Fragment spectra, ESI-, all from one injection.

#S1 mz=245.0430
78.9587 21 O3P-
152.9959 89 C3H6O5P-
171.0066 35 C3H8O6P-
245.0433 100 precursor
Interpretation: Composition C6H14O8P-; not identified further.

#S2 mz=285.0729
58.0293 14 C2H4NO-
84.0454 2
96.0092 79 C4H2NO2-
96.9932 4
128.0356 100 C5H6NO3-
155.0466 30 C6H7N2O3-
182.0462 21 C8H8NO4-
226.0362 9 C9H8NO6-
285.0733 13 precursor
Interpretation: Composition C11H13N2O7-; not identified further. Likely class: Carboxylic acids and derivatives.

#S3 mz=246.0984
59.0132 9 C2H3O2-
100.0769 6 C5H10NO-
102.0561 53 C4H8NO2-
117.0558 35 C5H9O3-
126.0561 5 C6H8NO2-
128.0353 100 C5H6NO3-
129.0388 2
144.0667 32 C6H10NO3-
146.0459 31 C5H8NO4-
170.0460 41 C7H8NO4-
188.0566 18 C7H10NO5-
202.1086 8 C9H16NO4-
228.0878 17 C10H14NO5-
246.0983 78 precursor
Interpretation: Likely formula C10H17NO6 ([M-H]-, ion C10H16NO6-). Likely class: Carboxylic acids and derivatives.
Chance of each structure for C10H17NO6 [M-H]-: 27% 2-[(3-hydroxy-3-methylbutanoyl)amino]pentanedioic acid, CC(C)(O)CC(=O)NC(CCC(=O)O)C(=O)O; 7% 3-hydroxypentanoyl glutamic acid, CCC(O)CC(=O)NC(CCC(=O)O)C(=O)O (in silico); 66% none of these

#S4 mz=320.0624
86.0246 3
110.0249 100 C5H4NO2-
111.0089 12 C5H3O3-
128.0355 42 C5H6NO3-
146.0460 3
172.0618 6 C7H10NO4-
196.0618 7 C9H10NO4-
216.0516 6 C8H10NO6-
240.0517 46 C10H10NO6-
284.0416 5 C11H10NO8-
302.0526 4 C11H12NO9-
Interpretation: Likely formula C11H15NO10 ([M-H]-, ion C11H14NO10-). Likely class: Carboxylic acids and derivatives.
Chance of each structure for C11H15NO10 [M-H]-: 47% O=C(O)CCC(NC(=O)CC(O)(CC(=O)O)C(=O)O)C(=O)O; 30% O=C(O)CCC(NC(=O)C(O)(CC(=O)O)CC(=O)O)C(=O)O; 23% none of these

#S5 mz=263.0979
147.0678 100 C7H7N4-
178.9074 3
233.0869 20 C11H13N4S-
263.0974 2 precursor
Interpretation: Likely formula C12H16N4OS ([M-H]-, ion C12H15N4OS-).

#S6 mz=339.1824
59.0133 35 C2H3O2-
135.0665 7 C5H11O4-
147.0666 3
177.0771 6 C7H13O5-
186.9392 8
203.1080 7 C13H15O2-
221.1185 100 C13H17O3-
222.1223 4
254.9269 2
339.1815 31 precursor
Interpretation: Likely formula C18H28O6 ([M-H]-, ion C18H27O6-).
Chance of each structure for C18H28O6 [M-H]-: 20% CC(C)(C)c1cc(CCC(=O)OCC(CO)(CO)CO)ccc1O (in silico); 80% none of these

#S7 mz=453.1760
59.9936 6
68.9953 15 CF3-
112.1143 7
112.9857 100 C2F3O2-
116.0216 7
121.0825 8
153.0229 7
208.9543 7 C2F3O8-
341.4193 8
358.0500 8
Interpretation: Likely formula C18H28O6 ([M+CF3COO]-, ion C20H28F3O8-). This ion alone may not settle the call.

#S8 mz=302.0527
110.0249 100 C5H4NO2-
111.0088 5 C5H3O3-
128.0354 35 C5H6NO3-
196.0620 6 C9H10NO4-
240.0512 28 C10H10NO6-
284.0417 3
Interpretation: Likely formula C11H13NO9 ([M-H]-, ion C11H12NO9-). Likely class: Carboxylic acids and derivatives.
Chance of each structure for C11H13NO9 [M-H]-: 12% O=C(O)CCC(C(=O)O)N1C(=O)CC(O)(CC(=O)O)C1=O; 11% O=C(O)C=C(CC(=O)NC(CCC(=O)O)C(=O)O)C(=O)O (in silico); 77% none of these

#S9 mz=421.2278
80.9650 100 HO3S-
113.0589 3
300.1434 3
421.2257 26 precursor
Interpretation: Likely formula C20H38O7S ([M-H]-, ion C20H37O7S-). Likely class: Fatty Acyls.
Chance of each structure for C20H38O7S [M-H]-: 44% Docusate, CCCCC(CC)COC(=O)CC(C(=O)OCC(CC)CCCC)S(=O)(=O)O; 11% 1,4-dioctoxy-1,4-dioxobutane-2-sulfonic acid, CCCCCCCCOC(=O)CC(C(=O)OCCCCCCCC)S(=O)(=O)O; 45% none of these

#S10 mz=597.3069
55.0824 5
94.0992 6
96.9696 6 H2O4P-
118.8535 6
152.9959 100 C3H6O5P-
176.9361 7
202.8022 8
223.0016 8 C6H8O7P-
232.8085 6
241.0122 33 C6H10O8P-
281.2490 71 C18H33O2-
315.0488 25 C9H16O10P-
364.7542 8
580.2272 8
597.3062 57 precursor
Interpretation: Lipid: LPI 18:1 (C27H51O12P, [M-H]-). Double-bond position and branching are not determined.

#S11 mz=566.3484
53.9405 2
56.9158 2
56.9615 2
74.9995 3
194.9986 3
281.2489 100 C18H33O2-
282.2516 4
404.7830 3
449.8998 4
506.3251 18 C25H49NO7P-
Interpretation: Fragments are those of a lysophosphatidylcholine. Mass fits LPC 18:1, C26H52NO7P, as [M+HCOO]-.

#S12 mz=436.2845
76.0959 4
78.9588 22 O3P-
140.0116 21 C2H7NO4P-
196.0384 43 C5H11NO5P-
239.2380 20 C16H31O-
243.2912 4
320.8401 18
338.8505 17
339.2008 7
351.1595 4
375.2331 5
436.2839 100 precursor
Interpretation: Composition C21H43NO6P-; not identified further. Likely class: Glycerophospholipids.

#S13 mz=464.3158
50.0286 4
78.9587 21 O3P-
83.0627 4
88.8843 4
140.0116 26 C2H7NO4P-
141.8530 5
165.8565 5
185.8780 5
196.0386 54 C5H11NO5P-
230.0266 6
267.2687 29 C18H35O-
303.2736 6
312.7188 5
324.8102 6
464.3144 100 precursor
Interpretation: Composition C23H47NO6P-; not identified further. Likely class: Glycerophospholipids.

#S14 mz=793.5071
92.1019 6
130.1057 6
279.2337 100 C18H31O2-
293.3179 7
303.2338 66 C20H31O2-
364.2964 7
383.4313 8
400.9030 6
447.7538 7
533.5530 7
574.1998 7
628.7263 8
Interpretation: Likely formula C44H75O10P ([M-H]-, ion C44H74O10P-). Likely class: Glycerophospholipids.

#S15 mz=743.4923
54.0655 2
96.9698 5 H2O4P-
99.1143 3
152.9953 4
194.9464 4
227.2017 15 C14H27O2-
251.2018 100 C16H27O2-
253.2170 25 C16H29O2-
279.2327 38 C18H31O2-
281.2145 4
281.2482 95 C18H33O2-
305.2486 14 C20H33O2-
643.6017 4
743.4867 21 precursor
Interpretation: Head-group and chain ions give phosphatidylglycerol (or its isomer BMP): PG 16:2_18:1, C40H73O10P, [M-H]-. Double-bond positions are not determined.

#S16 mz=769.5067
96.9698 3
152.9958 3
176.9357 2
253.2173 14 C16H29O2-
277.2175 13 C18H29O2-
279.2332 100 C18H31O2-
280.2366 4
281.2489 16 C18H33O2-
305.2498 13 C20H33O2-
359.8424 2
373.3376 2
604.0184 2
769.5067 13 precursor
Interpretation: Fragments are those of a phosphatidylglycerol (or its isomer BMP). Mass fits PG 18:2_18:2, C42H75O10P, as [M-H]-. Double-bond positions are not determined.

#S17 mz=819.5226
67.8930 4
90.9180 5
95.0554 4
116.1380 4
121.9495 4
152.9961 7 C3H6O5P-
171.1570 4
281.2484 100 C18H33O2-
283.2442 9 C21H31-
303.2339 7 C20H31O2-
305.2512 6
327.2339 35 C22H31O2-
388.8303 5
490.0262 5
536.2236 5
613.9841 5
819.5189 22 precursor
Interpretation: PG 18:1_22:6, C46H77O10P, [M-H]-; phosphatidylglycerol (or its isomer BMP) by its class-specific fragments. Double-bond positions are not determined.

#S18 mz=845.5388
167.9759 7
253.2200 11
282.8226 7
283.2435 11 C21H31-
303.2332 9 C20H31O2-
307.2643 100 C20H35O2-
327.2326 34 C22H31O2-
747.5005 11 C43H72O8P-
Interpretation: Likely formula C48H79O10P ([M-H]-, ion C48H78O10P-). Likely class: Glycerophospholipids.

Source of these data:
Source: Homo sapiens
Acquired on: Thermo Q Exactive Orbitrap
Run details: method: negative polarity, reversed-phase C18; extract: butanol-methanol (1:1); material: LNCaP AI cells; strain: LNCaP AI; chromatography: Reversed phase; Acquity CSH C18 (100 x 2.1mm, 1.7um)
Study: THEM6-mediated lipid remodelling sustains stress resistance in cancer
